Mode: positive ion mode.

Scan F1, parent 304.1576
{"moz": [76.0222, 81.0705, 87.0268, 93.0702, 97.0111, 107.0859, 121.1013, 131.0856, 132.0116, 133.1012, 149.0961, 168.1382, 183.0842, 191.0885, 200.1646, 209.1001, 226.1259, 244.1363, 258.1524, 272.1315, 287.1314, 304.1577], "height": [9, 9, 8, 9, 20, 15, 15, 9, 13, 9, 18, 39, 8, 10, 18, 12, 43, 15, 23, 25, 32, 100], "label": ["C2H6NS+", "C6H9+", "C4H7S+", "C7H9+", "C5H5S+", "C8H11+", "C9H13+", "C10H11+", "C4H6NO2S+", "C10H13+", "C10H13O+", "C10H18NO+", "C10H15OS+", "C12H15S+", "C11H22NO2+", "C12H17OS+", "C12H20NOS+", "C12H22NO2S+", "C13H24NO2S+", "C13H22NO3S+", "C14H23O4S+", "C14H26NO4S+ (precursor)"]}
ID: Ion C14H26NO4S+, likely [M+H]+ of C14H25NO4S; structure open. Likely class: Carboxylic acids and derivatives. (p = 0.96). Retention time: 3.8 min.
Ranked candidates for C14H25NO4S [M+H]+: COC(=O)CCCCCCCCC1NC(C(=O)O)CS1 (in silico), p=0.21; other, p=0.79

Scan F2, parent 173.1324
{"moz": [67.0547, 79.0546, 81.0702, 90.9037, 91.0547, 93.0703, 95.0862, 99.0036, 105.0701, 117.0701, 119.0855, 122.0194, 129.0702, 131.0856, 131.9299, 132.0038, 145.1012, 149.9404, 150.0141, 167.9511, 171.1171, 173.1325], "height": [2, 3, 2, 3, 8, 3, 2, 2, 6, 14, 3, 13, 1, 74, 2, 2, 19, 12, 18, 1, 1, 100], "label": ["", "", "", "", "C7H7+", "C7H9+", "", "", "C8H9+", "C9H9+", "C9H11+", "", "", "C10H11+", "", "", "C11H13+", "", "", "", "", "C13H17+ (precursor)"]}
ID: The ion is C13H17+. (p = 0.99). Retention time: 4.9 min.
Ranked candidates for C13H18O [M+H-H2O]+: 10-tetracyclo[6.4.0.04,12.05,9]dodec-10-enylmethanol, OCC1=CC2C3CCC2C2CCC3C12, p=0.05; 2,3,4,5,6,7,8,9-octahydro-1H-fluoren-9-ol, OC1C2=C(CCCC2)C2=C1CCCC2, p=0.05; other, p=0.90

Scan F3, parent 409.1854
{"moz": [57.0707, 69.0705, 85.0654, 123.0442, 151.0392, 165.0551, 183.0652, 201.0908, 203.1074, 209.0814, 221.1180, 237.0392, 243.1012, 247.0973, 259.0971, 265.1073, 271.0967, 277.1064, 289.1070, 329.1742, 355.1532, 373.1651], "height": [47, 54, 40, 18, 22, 15, 81, 23, 15, 19, 18, 26, 42, 27, 21, 15, 36, 34, 100, 81, 21, 43], "label": ["C4H9+", "C5H9+", "C5H9O+", "C7H7O2+", "C8H7O3+", "C9H9O3+", "C9H11O4+", "C13H13O2+", "C13H15O2+", "C11H13O4+", "C13H17O3+", "C11H9O6+", "", "C14H15O4+", "C15H15O4+", "C14H17O5+", "", "", "C16H17O5+", "", "", "C21H25O6+"]}
ID: Ion C21H29O8+, likely [M+H]+ of C21H28O8; structure open. (p = 0.96). Retention time: 3.6 min.

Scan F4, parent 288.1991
{"moz": [55.0550, 57.0707, 69.0705, 71.0862, 83.0861, 85.1018, 88.0221, 95.0860, 97.1016, 101.0424, 109.1015, 111.1171, 115.0579, 122.0272, 123.1169, 129.0735, 165.1636, 184.2061, 192.1102, 199.1515, 271.1727, 288.1994], "height": [31, 17, 100, 20, 47, 12, 20, 24, 71, 11, 26, 56, 51, 11, 12, 10, 19, 10, 14, 23, 11, 67], "label": ["C4H7+", "C4H9+", "C5H9+", "C5H11+", "C6H11+", "C6H13+", "C3H6NS+", "C7H11+", "C7H13+", "C5H9S+", "C8H13+", "C8H15+", "C6H11S+", "C3H8NO2S+", "C9H15+", "C7H13S+", "C12H21+", "C12H26N+", "", "C12H23S+", "C15H27O2S+", "C15H30NO2S+ (precursor)"]}
ID: Ion C15H30NO2S+, likely [M+H]+ of C15H29NO2S; structure open. Likely class: Carboxylic acids and derivatives. (p = 0.98). Retention time: 5.2 min.
Ranked candidates for C15H29NO2S [M+H]+: 2-undecyl-1,3-thiazolidine-4-carboxylic Acid, CCCCCCCCCCCC1NC(C(=O)O)CS1, p=0.21; CCCCCCCCCC=CCNC(CS)C(=O)O (in silico), p=0.15; other, p=0.64

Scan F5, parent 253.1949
{"moz": [81.0704, 93.0700, 95.0859, 107.0857, 109.0650, 121.1015, 131.0853, 143.0855, 145.1011, 151.0754, 155.0857, 157.1012, 159.1169, 169.1013, 171.1168, 183.1171, 185.1322, 197.1325, 211.1481, 225.1641, 235.1328, 253.1950], "height": [6, 3, 3, 3, 2, 3, 2, 4, 5, 2, 3, 10, 5, 3, 7, 8, 3, 40, 6, 4, 4, 100], "label": ["C6H9+", "C7H9+", "C7H11+", "C8H11+", "", "C9H13+", "C10H11+", "C11H11+", "C11H13+", "", "C12H11+", "C12H13+", "C12H15+", "C13H13+", "C13H15+", "C14H15+", "C14H17+", "C15H17+", "C16H19+", "C17H21+", "", "C19H25+ (precursor)"]}
ID: The ion is C19H25+. (p = 1.00). Retention time: 4.2 min.

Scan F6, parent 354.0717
{"moz": [53.0393, 80.0499, 82.0656, 108.0445, 110.0604, 121.0524, 124.0397, 126.0551, 136.0509, 138.0550, 139.0627, 140.0165, 156.0655, 158.0271, 170.0270, 185.0521, 231.0408, 303.0815, 306.0683, 320.0834, 321.0917, 354.0718], "height": [1, 2, 1, 4, 56, 2, 1, 54, 2, 70, 3, 1, 33, 1, 68, 25, 1, 1, 3, 5, 12, 100], "label": ["", "", "", "C6H6NO+", "C6H8NO+", "", "", "C6H8NO2+", "", "C7H8NO2+", "", "", "", "", "C7H8NO2S+", "", "C9H9F2N2OS+", "", "", "", "", "C15H14F2N3O3S+ (precursor)"]}
ID: C15H13F2N3O3S, [M+H]+: 4'-O-Demethyl pantoprazole sulfide or an isomer (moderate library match). COc1c(CSc2nc3ccc(OC(F)F)cc3[nH]2)[nH]ccc1=O. Retention time: 3.6 min.

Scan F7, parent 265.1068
{"moz": [81.0701, 95.0858, 123.0444, 149.0963, 159.0804, 173.0958, 177.0914, 181.0500, 187.0750, 191.0703, 194.0574, 195.0650, 201.0910, 205.0859, 209.0807, 219.1015, 223.0618, 223.0965, 229.0861, 237.1121, 247.0963, 265.1069], "height": [2, 3, 5, 2, 2, 2, 4, 10, 4, 5, 2, 5, 6, 100, 8, 15, 3, 26, 18, 5, 32, 75], "label": ["", "", "C7H7O2+", "", "", "", "C11H13O2+", "C9H9O4+", "C12H11O2+", "C11H11O3+", "", "C10H11O4+", "C13H13O2+", "C12H13O3+", "C11H13O4+", "C13H15O3+", "", "C12H15O4+", "C14H13O3+", "C13H17O4+", "C14H15O4+", "C14H17O5+ (precursor)"]}
ID: The ion is C14H17O5+. (p = 0.99). Retention time: 4.7 min.

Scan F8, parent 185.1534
{"moz": [55.0550, 57.0706, 67.0549, 69.0706, 71.0498, 79.0548, 81.0705, 83.0861, 84.9603, 85.0653, 93.0704, 95.0860, 97.1016, 107.0858, 109.1015, 111.0807, 121.1013, 123.1170, 149.1325, 162.0075, 167.1431, 185.1535], "height": [5, 3, 56, 16, 25, 8, 25, 16, 14, 26, 33, 7, 9, 34, 100, 6, 19, 10, 33, 4, 4, 49], "label": ["C4H7+", "C4H9+", "C5H7+", "C5H9+", "C4H7O+", "C6H7+", "C6H9+", "C6H11+", "", "C5H9O+", "C7H9+", "C7H11+", "C7H13+", "C8H11+", "C8H13+", "C7H11O+", "C9H13+", "C9H15+", "C11H17+", "", "C11H19O+", "C11H21O2+ (precursor)"]}
ID: Level 3: related to the [M+H-H2O]+ ion of 3-hydroxy-4-decenoic acid, CCCCCC=CC(O)CC(=O)O, with +CH4 (+16.0313 Da). That gives C11H21O2+. The link is tentative. Retention time: 4.4 min.

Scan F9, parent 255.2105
{"moz": [81.0705, 93.0702, 95.0859, 105.0702, 107.0857, 109.1014, 119.0855, 121.1015, 131.0856, 133.1012, 135.1167, 145.1012, 147.1169, 159.1167, 161.1325, 173.1325, 175.1485, 185.1324, 187.1483, 199.1480, 213.1633, 255.2107], "height": [7, 3, 5, 4, 4, 2, 3, 4, 4, 3, 3, 9, 6, 10, 5, 10, 2, 6, 3, 15, 4, 100], "label": ["C6H9+", "C7H9+", "C7H11+", "C8H9+", "C8H11+", "C8H13+", "C9H11+", "C9H13+", "C10H11+", "C10H13+", "C10H15+", "C11H13+", "C11H15+", "C12H15+", "C12H17+", "C13H17+", "C13H19+", "C14H17+", "C14H19+", "C15H19+", "", "C19H27+ (precursor)"]}
ID: The ion is C19H27+. (p = 1.00). Retention time: 4.5 min.

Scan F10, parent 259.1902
{"moz": [55.0550, 57.0705, 67.0549, 69.0706, 81.0704, 83.0861, 93.0704, 95.0860, 97.0650, 97.1017, 107.0859, 109.1014, 111.0808, 121.1013, 125.0965, 135.1171, 139.1116, 145.1010, 177.1638, 187.1480, 195.1742, 259.1888], "height": [24, 22, 27, 42, 61, 38, 28, 78, 28, 43, 32, 27, 15, 70, 25, 32, 17, 17, 96, 53, 49, 100], "label": ["C4H7+", "C4H9+", "C5H7+", "C5H9+", "C6H9+", "C6H11+", "C7H9+", "C7H11+", "C6H9O+", "C7H13+", "C8H11+", "C8H13+", "C7H11O+", "C9H13+", "C8H13O+", "C10H15+", "C9H15O+", "C11H13+", "C13H21+", "C14H19+", "C13H23O+", "C14H27O4+ (precursor)"]}
ID: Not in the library, but it fragments like Brassylic acid (O=C(O)CCCCCCCCCCCC(=O)O) offset by +14.0157 = +CH2. That gives C14H26O4 ([M+H]+). Reads as one more CH2 (methylated form or homolog). The formula is firmer than the structure. Retention time: 5.3 min.

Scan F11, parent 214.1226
{"moz": [90.9038, 103.8619, 108.9892, 131.9298, 149.9404, 157.0887, 158.0971, 167.9508, 185.0832, 186.0913, 201.8847, 214.1225], "height": [2, 1, 1, 4, 12, 1, 1, 1, 2, 26, 1, 100], "label": ["", "", "", "", "", "", "", "", "", "C12H12NO+", "", "C14H16NO+ (precursor)"]}
ID: The ion is C14H16NO+. (p = 0.98). Retention time: 3.3 min.

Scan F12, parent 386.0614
{"moz": [73.0291, 87.0446, 89.0602, 103.0391, 108.0450, 110.0603, 121.0524, 126.0551, 133.0858, 136.0506, 138.0549, 139.0627, 154.0498, 156.0655, 177.1120, 185.0520, 202.0168, 231.0034, 290.0731, 307.0760, 322.0995, 386.0613], "height": [3, 4, 10, 7, 3, 39, 10, 58, 8, 2, 74, 12, 25, 67, 3, 51, 16, 4, 7, 18, 25, 100], "label": ["", "C4H7O2+", "C4H9O2+", "C4H7O3+", "", "C6H8NO+", "C7H7NO+•", "C6H8NO2+", "", "", "C7H8NO2+", "C7H9NO2+•", "", "", "", "", "", "", "", "", "", "C15H14F2N3O5S+ (precursor)"]}
ID: Ion C15H14F2N3O5S+, likely [M+H]+ of C15H13F2N3O5S; structure open. Likely class: Benzimidazoles. (p = 0.94). Retention time: 3.3 min.
Ranked candidates for C15H13F2N3O5S [M+H]+: COc1c(CS(=O)(=O)c2nc3ccc(OC(F)F)cc3[nH]2)[nH]ccc1=O (in silico), p=0.18; other, p=0.82

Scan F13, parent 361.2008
{"moz": [81.0704, 83.0498, 93.0703, 105.0702, 121.0651, 135.0804, 135.1168, 143.0861, 145.1007, 147.0805, 161.0961, 163.1117, 173.0958, 239.1425, 265.1576, 267.1743, 283.1685, 301.1789, 313.1791, 325.1794, 343.1902, 361.2007], "height": [4, 8, 5, 6, 14, 4, 4, 3, 6, 5, 5, 66, 4, 3, 4, 4, 5, 5, 4, 5, 9, 100], "label": ["C6H9+", "", "C7H9+", "C8H9+", "C8H9O+", "C9H11O+", "C10H15+", "C11H11+", "C11H13+", "C10H11O+", "C11H13O+", "C11H15O+", "C12H13O+", "", "", "C19H23O+", "", "", "", "", "", "C21H29O5+ (precursor)"]}
ID: Level 2: Cortisone | C21H28O5 | [M+H]+ | CC12CCC(=O)C=C1CCC1C2C(=O)CC2(C)C1CCC2(O)C(=O)CO. Class: Lipids and lipid-like molecules > Steroids and steroid derivatives. Retention time: 3.9 min.

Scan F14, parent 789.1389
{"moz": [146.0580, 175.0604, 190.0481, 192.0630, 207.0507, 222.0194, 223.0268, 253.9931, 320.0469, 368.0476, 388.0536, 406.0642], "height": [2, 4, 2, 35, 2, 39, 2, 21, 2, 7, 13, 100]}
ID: The ion is C32H30F4N6NaO8S2+. (p = 0.95). Retention time: 3.5 min.

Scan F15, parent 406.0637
{"moz": [138.0550, 146.0576, 153.0782, 174.0529, 175.0604, 190.0475, 192.0631, 207.0502, 222.0195, 223.0272, 236.9902, 253.9931, 320.0459, 366.0721, 368.0474, 374.0954, 388.0536, 406.0642], "height": [5, 5, 1, 3, 11, 7, 97, 5, 100, 5, 2, 63, 5, 1, 20, 1, 23, 70], "label": ["C7H8NO2+ (*c1nccc(OC)c1OC)", "C7H9NNaO+", "", "C8H9NNaO2+", "C8H10NNaO2+•", "", "", "", "", "", "", "C10H5FNO4S+", "", "", "", "", "", "C16H15F2N3NaO4S+ (precursor)"]}
ID: Putatively Pantoprazole (C16H15F2N3O4S, [M+Na]+): COc1ccnc(CS(=O)c2nc3ccc(OC(F)F)cc3[nH]2)c1OC May be an in-source fragment of F14. Retention time: 3.5 min.

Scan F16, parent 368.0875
{"moz": [53.9640, 65.0393, 92.0500, 94.0654, 122.0602, 137.0474, 138.0550, 140.0706, 152.0705, 154.0325, 170.0811, 184.0427, 185.0518, 255.0601, 320.0843, 335.1083, 368.0876], "height": [1, 5, 80, 3, 60, 3, 6, 25, 79, 2, 24, 74, 10, 2, 3, 7, 100], "label": ["", "", "", "C6H8N+", "C7H8NO+", "", "C7H8NO2+ (*c1nccc(OC)c1OC)", "", "C8H10NO2+ (*Cc1nccc(OC)c1OC)", "C7H8NOS+", "", "C8H10NO2S+ (*SCc1nccc(OC)c1OC)", "", "", "C15H12F2N3O3+", "", "C16H16F2N3O3S+ (precursor)"]}
ID: C16H15F2N3O3S, seen as [M+H]+. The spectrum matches Pantoprazole sulfide, COc1ccnc(CSc2nc3cc(OC(F)F)ccc3[nH]2)c1OC (MSI level 2). Retention time: 3.8 min.

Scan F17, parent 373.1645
{"moz": [57.0707, 69.0706, 85.0653, 97.0652, 125.0600, 173.0963, 183.0653, 217.0498, 229.0862, 237.0391, 243.1013, 247.0961, 265.1074, 271.0964, 273.1119, 277.1069, 289.1069, 303.0862, 327.1588, 329.1746, 355.1540, 373.1640], "height": [43, 37, 34, 17, 16, 13, 100, 14, 13, 30, 14, 19, 17, 48, 51, 25, 82, 12, 12, 55, 32, 34], "label": ["C4H9+", "C5H9+", "C5H9O+", "C6H9O+", "C7H9O2+", "C12H13O+", "C9H11O4+", "C12H9O4+", "C14H13O3+", "C11H9O6+", "C15H15O3+", "", "C14H17O5+", "C16H15O4+", "", "", "", "C16H15O6+", "", "", "C21H23O5+", "C21H25O6+ (precursor)"]}
ID: The ion is C21H25O6+. (p = 0.99). Retention time: 3.5 min.

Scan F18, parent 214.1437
{"moz": [58.0660, 69.0705, 70.0658, 84.0814, 86.0970, 90.9038, 97.0654, 100.0762, 108.0811, 110.0967, 112.0760, 115.0757, 126.1279, 128.1071, 131.9302, 149.9404, 150.1276, 154.1220, 156.1023, 168.1383, 172.1331, 214.1436], "height": [2, 4, 4, 2, 10, 2, 2, 2, 3, 2, 4, 2, 44, 2, 4, 11, 12, 1, 3, 100, 36, 66], "label": ["", "C5H9+", "C4H8N+", "", "C5H12N+", "", "", "", "", "", "C6H10NO+", "", "C8H16N+", "", "", "", "C10H16N+", "", "", "C10H18NO+", "C9H18NO2+", "C11H20NO3+ (precursor)"]}
ID: Ion C11H20NO3+, likely [M+H]+ of C11H19NO3; structure open. Likely class: Carboxylic acids and derivatives. (p = 0.98). Retention time: 3.9 min.
Ranked candidates for C11H19NO3 [M+H]+: 4-methyl-2-[[(Z)-4-oxopent-2-en-2-yl]amino]pentanoic acid, CC(=O)C=C(C)NC(CC(C)C)C(=O)O, p=0.30; CCC(C)C(NC(C)=CC(C)=O)C(=O)O (in silico), p=0.03; other, p=0.67

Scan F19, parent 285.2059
{"moz": [67.0549, 69.0706, 81.0705, 83.0861, 93.0704, 95.0858, 97.0655, 97.1017, 105.0702, 107.0860, 109.1015, 119.0858, 121.1013, 123.1168, 133.1009, 135.1168, 147.1169, 203.1792, 213.1644, 221.1895, 249.1850, 285.2071], "height": [23, 27, 36, 25, 51, 42, 18, 24, 20, 32, 42, 24, 65, 21, 42, 34, 41, 57, 27, 26, 82, 100], "label": ["C5H7+", "C5H9+", "C6H9+", "C6H11+", "C7H9+", "C7H11+", "C6H9O+", "C7H13+", "C8H9+", "C8H11+", "C8H13+", "C9H11+", "C9H13+", "C9H15+", "C10H13+", "C10H15+", "C11H15+", "C15H23+", "C16H21+", "", "C16H25O2+", "C16H29O4+ (precursor)"]}
ID: The ion is C16H29O4+. (p = 1.00). Retention time: 4.8 min.

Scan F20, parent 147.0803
{"moz": [69.0342, 79.0547, 91.0547, 97.0082, 105.0702, 105.9633, 107.0495, 117.0702, 119.0857, 122.0195, 123.9646, 124.0150, 129.0698, 132.0570, 142.0254, 145.0651, 147.0804], "height": [1, 1, 13, 1, 4, 1, 10, 1, 17, 1, 1, 16, 2, 5, 3, 1, 100], "label": ["C4H5O+", "", "C7H7+", "", "C8H9+", "", "C7H7O+", "C9H9+", "C9H11+", "", "", "", "C10H9+", "C9H8O+•", "", "", "C10H11O+ (precursor)"]}
ID: The ion is C10H11O+. (p = 1.00). Retention time: 4.6 min.

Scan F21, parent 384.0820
{"moz": [107.0732, 122.0601, 138.0549, 152.0705, 153.0783, 154.0499, 165.0114, 167.0034, 168.0654, 170.0811, 182.0267, 185.0520, 200.0375, 215.0085], "height": [6, 5, 100, 3, 30, 1, 1, 1, 4, 4, 1, 1, 74, 2], "label": ["", "C7H8NO+", "C7H8NO2+ (*c1nccc(OC)c1OC)", "C8H10NO2+ (*Cc1nccc(OC)c1OC)", "C8H11NO2+•", "", "", "", "", "", "", "", "", ""]}
ID: Pantoprazole, C16H15F2N3O4S, [M+H]+, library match (level 2). SMILES COc1ccnc(CS(=O)c2nc3ccc(OC(F)F)cc3[nH]2)c1OC. Retention time: 3.5 min.

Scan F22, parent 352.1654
{"moz": [103.0544, 120.0809, 130.0651, 132.0813, 146.0598, 159.0917, 170.0611, 175.0863, 188.0705, 205.0970, 306.1605, 352.1650], "height": [1, 100, 2, 1, 6, 4, 1, 6, 61, 33, 2, 9], "label": ["C8H7+", "C8H10N+ phenylalanine immonium", "C9H8N+ indolylmethyl (quinolinium)", "", "C9H8NO+", "C10H11N2+ tryptophan immonium", "", "C10H11N2O+", "C11H10NO2+ (*C(Cc1c[nH]c2ccccc12)C(=O)O)", "C11H13N2O2+ (*NC(Cc1c[nH]c2ccccc12)C(=O)O)", "C19H20N3O+", "C20H22N3O3+ (precursor)"]}
ID: Neutral formula C20H21N3O3 ([M+H]+); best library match H-phe-trp-oh, SMILES NC(Cc1ccccc1)C(=O)NC(Cc1c[nH]c2ccccc12)C(=O)O. (Organic acids and derivatives > Carboxylic acids and derivatives). Retention time: 3.1 min.

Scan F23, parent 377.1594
{"moz": [67.0550, 69.0706, 71.0499, 95.0496, 113.0601, 123.0443, 135.0438, 201.0913, 217.0858, 219.1017, 229.0857, 243.1014, 245.0804, 261.1120, 263.0910, 271.0966, 289.1061, 295.1332, 313.1435, 331.1541, 341.1394, 359.1497], "height": [47, 43, 32, 100, 34, 62, 40, 38, 31, 50, 49, 37, 55, 71, 73, 33, 45, 30, 86, 66, 35, 45], "label": ["C5H7+", "C5H9+", "C4H7O+", "C6H7O+", "C6H9O2+", "C7H7O2+", "C8H7O2+", "C13H13O2+", "C13H13O3+", "C13H15O3+", "C14H13O3+", "C15H15O3+", "", "C15H17O4+", "", "C16H15O4+", "", "C19H19O3+", "C19H21O4+", "C19H23O5+", "C20H21O5+", "C20H23O6+"]}
ID: The ion is C20H25O7+. (p = 0.99). Retention time: 3.3 min.

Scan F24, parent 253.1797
{"moz": [67.0550, 69.0705, 71.0499, 81.0705, 83.0862, 93.0704, 95.0860, 97.0655, 107.0861, 119.0860, 121.1013, 123.0805, 123.1168, 125.0598, 133.1014, 135.1172, 147.1167, 159.1167, 175.1480, 211.1693, 225.1849, 253.1794], "height": [4, 3, 4, 11, 3, 8, 5, 3, 4, 4, 6, 3, 4, 5, 9, 4, 3, 5, 5, 8, 19, 100], "label": ["C5H7+", "C5H9+", "C4H7O+", "C6H9+", "C6H11+", "C7H9+", "C7H11+", "C6H9O+", "C8H11+", "C9H11+", "C9H13+", "C8H11O+", "C9H15+", "C7H9O2+", "C10H13+", "C10H15+", "C11H15+", "C12H15+", "C13H19+", "C13H23O2+", "C14H25O2+", "C15H25O3+ (precursor)"]}
ID: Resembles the [M+H-2H2O]+ spectrum of 5-hydroxyculmorin (CC1(C)C(O)CCC2(C)C3C(O)CC2(C)C(O)C31, m/z 219.1743); the precursor differs by +H2O2. That gives C15H25O3+. The link is tentative. Retention time: 4.6 min.

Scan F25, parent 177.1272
{"moz": [55.0551, 79.0549, 93.0704, 107.0495, 107.0857, 121.0653, 121.1012, 135.0805, 135.1168, 149.0122, 149.0236, 149.0963, 167.0231, 177.1273], "height": [1, 1, 1, 86, 2, 2, 2, 100, 1, 3, 2, 6, 1, 16], "label": ["", "", "", "C7H7O+", "", "", "", "C9H11O+", "", "", "", "C10H13O+", "", "C12H17O+ (precursor)"]}
ID: The ion is C12H17O+. (p = 1.00). Retention time: 5.0 min.

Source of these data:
Species: Homo sapiens
MS platform: Q Exactive
Run details: extract: methanol-water (4:1); material: blood plasma; clinical group: healthy; method: C18 reverse phase, positive mode, Q Exactive
Study: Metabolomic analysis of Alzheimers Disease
